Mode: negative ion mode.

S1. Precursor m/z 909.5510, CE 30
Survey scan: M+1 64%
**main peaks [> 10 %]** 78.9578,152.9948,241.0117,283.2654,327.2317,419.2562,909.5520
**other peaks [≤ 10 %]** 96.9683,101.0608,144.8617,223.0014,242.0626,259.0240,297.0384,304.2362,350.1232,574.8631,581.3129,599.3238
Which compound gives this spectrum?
Head-group and chain ions give phosphatidylinositol: PI 18:0_22:6, C49H83O13P, [M-H]-. Chain lengths come from the fragments; sn-positions and double-bond positions are open. tR 4.4 min.
Peak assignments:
  m/z 909.5520 precursor
  m/z 419.2562 C21H40O6P-
  m/z 297.0384 C9H14O9P-
  m/z 259.0240 C13H7O6-
  m/z 241.0117 C6H10O8P-
  m/z 223.0014 C6H8O7P-
  m/z 101.0608 C5H9O2-

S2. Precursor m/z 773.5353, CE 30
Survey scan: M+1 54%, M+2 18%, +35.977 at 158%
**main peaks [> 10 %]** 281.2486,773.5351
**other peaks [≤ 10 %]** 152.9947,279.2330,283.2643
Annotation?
Level 3: PG 18:1_18:1 | C42H79O10P | [M-H]-. Chain lengths come from the fragments; sn-positions and double-bond positions are open. tR 4.3 min.
Peak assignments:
  m/z 773.5351 precursor
  m/z 283.2643 C18H35O2-
  m/z 281.2486 C18H33O2-
  m/z 279.2330 C18H31O2-

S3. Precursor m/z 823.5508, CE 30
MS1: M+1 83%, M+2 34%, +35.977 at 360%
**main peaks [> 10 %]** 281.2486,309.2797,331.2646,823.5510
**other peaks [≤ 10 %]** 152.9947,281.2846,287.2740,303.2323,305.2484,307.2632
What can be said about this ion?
Level 3: PG 18:1_22:4 | C46H81O10P | [M-H]-. Double-bond positions are not determined. tR 4.3 min.
Peak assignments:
  m/z 823.5510 precursor
  m/z 331.2646 C22H35O2-
  m/z 309.2797 C20H37O2-
  m/z 303.2323 C20H31O2-
  m/z 287.2740 C21H35-
  m/z 281.2486 C18H33O2-

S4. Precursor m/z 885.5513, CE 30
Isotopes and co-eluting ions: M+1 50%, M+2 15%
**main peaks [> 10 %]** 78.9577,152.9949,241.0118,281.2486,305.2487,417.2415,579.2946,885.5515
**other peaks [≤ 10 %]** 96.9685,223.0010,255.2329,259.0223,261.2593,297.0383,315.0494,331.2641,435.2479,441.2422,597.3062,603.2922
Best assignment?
Head-group and chain ions give phosphatidylinositol: PI 18:1_20:3, C47H83O13P, [M-H]-. Chain lengths come from the fragments; sn-positions and double-bond positions are open. tR 4.4 min.
Peak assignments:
  m/z 885.5515 precursor
  m/z 603.2922 C29H48O11P-
  m/z 579.2946 C27H48O11P-
  m/z 417.2415 C21H38O6P-
  m/z 305.2487 C20H33O2-
  m/z 297.0383 C9H14O9P-
  m/z 281.2486 C18H33O2-
  m/z 259.0223 C6H12O9P-
  m/z 241.0118 C6H10O8P-
  m/z 223.0010 C6H8O7P-
  m/z 152.9949 C3H6O5P-

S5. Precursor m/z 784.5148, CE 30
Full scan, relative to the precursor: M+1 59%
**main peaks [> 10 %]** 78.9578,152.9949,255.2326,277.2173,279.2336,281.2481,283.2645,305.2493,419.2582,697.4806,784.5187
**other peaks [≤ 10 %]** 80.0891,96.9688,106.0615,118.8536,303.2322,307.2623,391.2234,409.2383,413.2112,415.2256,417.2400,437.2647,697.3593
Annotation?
Lipid: PS 36:3 (C42H76NO10P, [M-H]-). tR 4.3 min.
Peak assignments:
  m/z 784.5187 precursor
  m/z 697.4806 C39H70O8P- (loss of C3H5NO2)
  m/z 419.2582 C28H35O3-
  m/z 413.2112 C28H29O3-
  m/z 305.2493 C20H33O2-
  m/z 303.2322 C20H31O2-
  m/z 283.2645 C18H35O2-
  m/z 281.2481 C18H33O2-
  m/z 279.2336 C18H31O2-
  m/z 277.2173 C18H29O2-
  m/z 255.2326 C16H31O2-
  m/z 152.9949 C3H6O5P-

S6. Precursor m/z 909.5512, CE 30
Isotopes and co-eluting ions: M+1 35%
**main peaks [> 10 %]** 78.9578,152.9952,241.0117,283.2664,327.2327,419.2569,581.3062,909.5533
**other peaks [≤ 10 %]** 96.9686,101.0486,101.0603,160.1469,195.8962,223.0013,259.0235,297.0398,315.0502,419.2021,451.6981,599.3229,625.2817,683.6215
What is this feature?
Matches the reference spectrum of PI 40:6: C49H83O13P, ion [M-H]-. Only the total of carbons and double bonds is known. (phosphatidylinositol). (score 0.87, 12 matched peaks). tR 4.3 min.
Peak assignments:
  m/z 909.5533 precursor
  m/z 419.2569 C21H40O6P-
  m/z 327.2327 C22H31O2-
  m/z 315.0502 C16H11O7-
  m/z 297.0398 C16H9O6-
  m/z 241.0117 C6H10O8P-
  m/z 223.0013 C6H8O7P-
  m/z 152.9952 C3H6O5P-

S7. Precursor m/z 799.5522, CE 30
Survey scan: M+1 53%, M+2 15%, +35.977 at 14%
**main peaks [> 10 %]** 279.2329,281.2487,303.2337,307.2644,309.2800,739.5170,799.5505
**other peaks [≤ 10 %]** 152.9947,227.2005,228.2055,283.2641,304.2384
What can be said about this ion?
phosphatidylglycerol (or its isomer BMP); PG 18:1_20:2; C44H81O10P; [M-H]-. tR 4.3 min.
Peak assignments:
  m/z 799.5505 precursor
  m/z 309.2800 C20H37O2-
  m/z 307.2644 C20H35O2-
  m/z 303.2337 C20H31O2-
  m/z 281.2487 C18H33O2-
  m/z 279.2329 C18H31O2-

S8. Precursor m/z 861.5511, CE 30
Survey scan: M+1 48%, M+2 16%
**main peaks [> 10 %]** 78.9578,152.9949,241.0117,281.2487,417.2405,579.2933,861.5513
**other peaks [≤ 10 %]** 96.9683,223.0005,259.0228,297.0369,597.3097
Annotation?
Head-group and chain ions give phosphatidylinositol: PI 18:1_18:1, C45H83O13P, [M-H]-. Double-bond positions are not determined. tR 4.4 min.
Peak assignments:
  m/z 861.5513 precursor
  m/z 579.2933 C27H48O11P-
  m/z 417.2405 C21H38O6P-
  m/z 281.2487 C18H33O2-
  m/z 241.0117 C6H10O8P-
  m/z 223.0005 C6H8O7P-
  m/z 152.9949 C3H6O5P-

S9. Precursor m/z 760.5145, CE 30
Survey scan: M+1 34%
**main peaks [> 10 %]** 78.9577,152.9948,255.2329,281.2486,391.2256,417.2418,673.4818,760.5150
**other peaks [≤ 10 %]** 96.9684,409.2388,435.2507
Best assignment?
Level 3: PS 16:0_18:1 | C40H76NO10P | [M-H]-. Chain lengths come from the fragments; sn-positions and double-bond positions are open. tR 4.4 min.
Peak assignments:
  m/z 760.5150 precursor
  m/z 673.4818 C37H70O8P- (loss of C3H5NO2)
  m/z 435.2507 C21H40O7P-
  m/z 417.2418 C21H38O6P-
  m/z 409.2388 C26H33O4-
  m/z 391.2256 C19H36O6P-
  m/z 281.2486 C18H33O2-
  m/z 255.2329 C16H31O2-
  m/z 152.9948 C3H6O5P-

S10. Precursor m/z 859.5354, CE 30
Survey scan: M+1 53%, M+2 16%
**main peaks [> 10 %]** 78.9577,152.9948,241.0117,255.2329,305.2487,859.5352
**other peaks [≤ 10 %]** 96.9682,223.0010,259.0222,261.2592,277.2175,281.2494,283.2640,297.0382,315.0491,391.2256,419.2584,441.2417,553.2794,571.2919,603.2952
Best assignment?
Fragments are those of a phosphatidylinositol. Mass fits PI 16:0_20:3, C45H81O13P, as [M-H]-. Chain lengths come from the fragments; sn-positions and double-bond positions are open. tR 4.3 min.
Peak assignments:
  m/z 859.5352 precursor
  m/z 603.2952 C29H48O11P-
  m/z 553.2794 C25H46O11P-
  m/z 441.2417 C23H38O6P-
  m/z 391.2256 C19H36O6P-
  m/z 305.2487 C20H33O2-
  m/z 297.0382 C9H14O9P-
  m/z 283.2640 C18H35O2-
  m/z 277.2175 C18H29O2-
  m/z 259.0222 C6H12O9P-
  m/z 255.2329 C16H31O2-
  m/z 241.0117 C6H10O8P-
  m/z 223.0010 C6H8O7P-
  m/z 152.9948 C3H6O5P-

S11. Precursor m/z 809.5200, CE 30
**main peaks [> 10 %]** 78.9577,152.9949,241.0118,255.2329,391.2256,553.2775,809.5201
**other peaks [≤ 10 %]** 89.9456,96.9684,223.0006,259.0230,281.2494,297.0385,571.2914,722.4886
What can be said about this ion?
Level 3: PI 16:0_16:0 | C41H79O13P | [M-H]-. The spectrum gives chain length, not branching or attachment site. tR 4.3 min.
Peak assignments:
  m/z 809.5201 precursor
  m/z 553.2775 C25H46O11P-
  m/z 391.2256 C19H36O6P-
  m/z 297.0385 C9H14O9P-
  m/z 255.2329 C16H31O2-
  m/z 241.0118 C6H10O8P-
  m/z 223.0006 C6H8O7P-
  m/z 152.9949 C3H6O5P-

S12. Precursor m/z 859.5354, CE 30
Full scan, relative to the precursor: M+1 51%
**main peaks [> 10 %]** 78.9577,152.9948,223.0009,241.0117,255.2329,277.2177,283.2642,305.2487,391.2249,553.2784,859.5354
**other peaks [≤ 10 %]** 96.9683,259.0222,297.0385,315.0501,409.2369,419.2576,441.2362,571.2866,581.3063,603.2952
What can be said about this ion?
Head-group and chain ions give phosphatidylinositol: PI 16:0_20:3, C45H81O13P, [M-H]-. Chain lengths come from the fragments; sn-positions and double-bond positions are open. tR 4.3 min.
Peak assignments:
  m/z 859.5354 precursor
  m/z 553.2784 C25H46O11P-
  m/z 391.2249 C19H36O6P-
  m/z 315.0501 C16H11O7-
  m/z 305.2487 C20H33O2-
  m/z 297.0385 C9H14O9P-
  m/z 283.2642 C18H35O2-
  m/z 277.2177 C18H29O2-
  m/z 259.0222 C6H12O9P-
  m/z 255.2329 C16H31O2-
  m/z 241.0117 C6H10O8P-
  m/z 223.0009 C6H8O7P-
  m/z 152.9948 C3H6O5P-

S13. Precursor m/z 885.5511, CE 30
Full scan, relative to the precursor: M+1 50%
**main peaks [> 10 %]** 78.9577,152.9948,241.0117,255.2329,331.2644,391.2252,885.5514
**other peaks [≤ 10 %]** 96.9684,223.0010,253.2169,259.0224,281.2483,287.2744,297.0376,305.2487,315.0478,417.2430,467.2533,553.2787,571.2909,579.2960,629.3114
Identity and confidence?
PI 16:0_22:4, C47H83O13P, [M-H]-; phosphatidylinositol by its class-specific fragments. Double-bond positions are not determined. tR 4.3 min.
Peak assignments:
  m/z 885.5514 precursor
  m/z 553.2787 C25H46O11P-
  m/z 391.2252 C19H36O6P-
  m/z 331.2644 C22H35O2-
  m/z 315.0478 C9H16O10P-
  m/z 305.2487 C20H33O2-
  m/z 297.0376 C9H14O9P-
  m/z 281.2483 C18H33O2-
  m/z 259.0224 C6H12O9P-
  m/z 255.2329 C16H31O2-
  m/z 241.0117 C6H10O8P-
  m/z 223.0010 C6H8O7P-
  m/z 152.9948 C3H6O5P-

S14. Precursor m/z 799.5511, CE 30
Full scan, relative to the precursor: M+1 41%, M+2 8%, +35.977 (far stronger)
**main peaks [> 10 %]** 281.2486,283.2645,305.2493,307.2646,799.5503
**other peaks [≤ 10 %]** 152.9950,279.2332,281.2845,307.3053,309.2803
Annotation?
[M-H]- of PG 18:1_20:2, C44H81O10P (rule-based lipid annotation). tR 4.4 min.
Peak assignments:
  m/z 799.5503 precursor
  m/z 309.2803 C20H37O2-
  m/z 307.2646 C20H35O2-
  m/z 305.2493 C20H33O2-
  m/z 283.2645 C18H35O2-
  m/z 281.2486 C18H33O2-
  m/z 279.2332 C18H31O2-
  m/z 152.9950 C3H6O5P-

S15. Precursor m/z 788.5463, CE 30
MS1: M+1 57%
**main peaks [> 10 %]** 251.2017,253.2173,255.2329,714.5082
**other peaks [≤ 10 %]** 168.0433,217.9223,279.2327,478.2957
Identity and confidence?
Head-group and chain ions give phosphatidylcholine: PC 16:1_16:1, C40H76NO8P, [M+CH3COO]-. Chain lengths come from the fragments; sn-positions and double-bond positions are open. tR 4.4 min.
Peak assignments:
  m/z 714.5082 C39H73NO8P- (loss of C3H6O2)
  m/z 255.2329 C16H31O2-
  m/z 253.2173 C16H29O2-
  m/z 251.2017 C16H27O2-

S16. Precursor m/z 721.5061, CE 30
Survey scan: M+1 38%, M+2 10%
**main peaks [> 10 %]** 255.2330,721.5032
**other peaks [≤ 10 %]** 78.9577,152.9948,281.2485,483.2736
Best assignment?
PG 16:0_16:0, C38H75O10P, [M-H]-; phosphatidylglycerol (or its isomer BMP) by its class-specific fragments. The spectrum gives chain length, not branching or attachment site. tR 4.4 min.
Peak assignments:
  m/z 721.5032 precursor
  m/z 281.2485 C18H33O2-
  m/z 255.2330 C16H31O2-
  m/z 152.9948 C3H6O5P-

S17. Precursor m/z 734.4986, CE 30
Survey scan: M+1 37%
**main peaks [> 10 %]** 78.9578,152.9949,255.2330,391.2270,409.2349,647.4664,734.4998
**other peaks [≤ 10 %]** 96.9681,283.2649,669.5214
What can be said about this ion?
[M-H]- of PS 16:0_16:0, C38H74NO10P (rule-based lipid annotation). tR 4.4 min.
Peak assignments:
  m/z 734.4998 precursor
  m/z 647.4664 C35H68O8P- (loss of C3H5NO2)
  m/z 409.2349 C19H38O7P-
  m/z 391.2270 C26H31O3-
  m/z 283.2649 C18H35O2-
  m/z 255.2330 C16H31O2-
  m/z 152.9949 C3H6O5P-

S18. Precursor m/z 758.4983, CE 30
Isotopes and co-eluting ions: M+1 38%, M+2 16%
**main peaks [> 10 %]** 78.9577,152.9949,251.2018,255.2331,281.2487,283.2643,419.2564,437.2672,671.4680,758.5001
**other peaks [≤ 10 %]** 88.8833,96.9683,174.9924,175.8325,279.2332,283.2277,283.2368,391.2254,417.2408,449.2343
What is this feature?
PS 16:2_18:0, C40H74NO10P, [M-H]-; phosphatidylserine by its class-specific fragments. Chain lengths come from the fragments; sn-positions and double-bond positions are open. tR 4.3 min.
Peak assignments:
  m/z 758.5001 precursor
  m/z 437.2672 C21H42O7P-
  m/z 419.2564 C21H40O6P-
  m/z 391.2254 C19H36O6P-
  m/z 283.2643 C18H35O2-
  m/z 281.2487 C18H33O2-
  m/z 255.2331 C16H31O2-
  m/z 251.2018 C16H27O2-
  m/z 152.9949 C3H6O5P-

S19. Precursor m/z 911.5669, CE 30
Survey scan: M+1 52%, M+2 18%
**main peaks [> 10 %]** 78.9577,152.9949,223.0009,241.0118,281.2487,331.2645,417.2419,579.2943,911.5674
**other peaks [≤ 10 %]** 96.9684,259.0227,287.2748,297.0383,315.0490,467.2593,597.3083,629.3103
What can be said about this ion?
Level 3: PI 18:1_22:4 | C49H85O13P | [M-H]-. tR 4.4 min.
Peak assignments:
  m/z 911.5674 precursor
  m/z 579.2943 C27H48O11P-
  m/z 417.2419 C21H38O6P-
  m/z 331.2645 C22H35O2-
  m/z 297.0383 C9H14O9P-
  m/z 281.2487 C18H33O2-
  m/z 259.0227 C6H12O9P-
  m/z 241.0118 C6H10O8P-
  m/z 223.0009 C6H8O7P-
  m/z 152.9949 C3H6O5P-

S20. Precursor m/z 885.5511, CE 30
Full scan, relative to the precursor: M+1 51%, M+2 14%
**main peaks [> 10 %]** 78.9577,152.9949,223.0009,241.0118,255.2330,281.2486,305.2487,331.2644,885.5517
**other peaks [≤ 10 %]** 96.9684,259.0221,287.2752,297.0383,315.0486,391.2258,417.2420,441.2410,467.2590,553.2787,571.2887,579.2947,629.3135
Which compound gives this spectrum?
phosphatidylinositol; PI 38:4; C47H83O13P; [M-H]-. Sum composition; the individual chains are not resolved. tR 4.3 min.
Peak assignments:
  m/z 885.5517 precursor
  m/z 579.2947 C27H48O11P-
  m/z 553.2787 C25H46O11P-
  m/z 417.2420 C21H38O6P-
  m/z 391.2258 C19H36O6P-
  m/z 331.2644 C22H35O2-
  m/z 315.0486 C9H16O10P-
  m/z 305.2487 C20H33O2-
  m/z 297.0383 C9H14O9P-
  m/z 281.2486 C18H33O2-
  m/z 259.0221 C6H12O9P-
  m/z 255.2330 C16H31O2-
  m/z 241.0118 C6H10O8P-
  m/z 223.0009 C6H8O7P-
  m/z 152.9949 C3H6O5P-

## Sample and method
Species: Homo sapiens
Instrument: Thermo Q Exactive HF hybrid Orbitrap
Material: iPSC-derived cardiomyocytes
Time: 12 days
Treatment: fatty acid supplementation
Mass range: lowmz
Genotype: HADHA mutant
Method: reversed phase C18, negative mode
Data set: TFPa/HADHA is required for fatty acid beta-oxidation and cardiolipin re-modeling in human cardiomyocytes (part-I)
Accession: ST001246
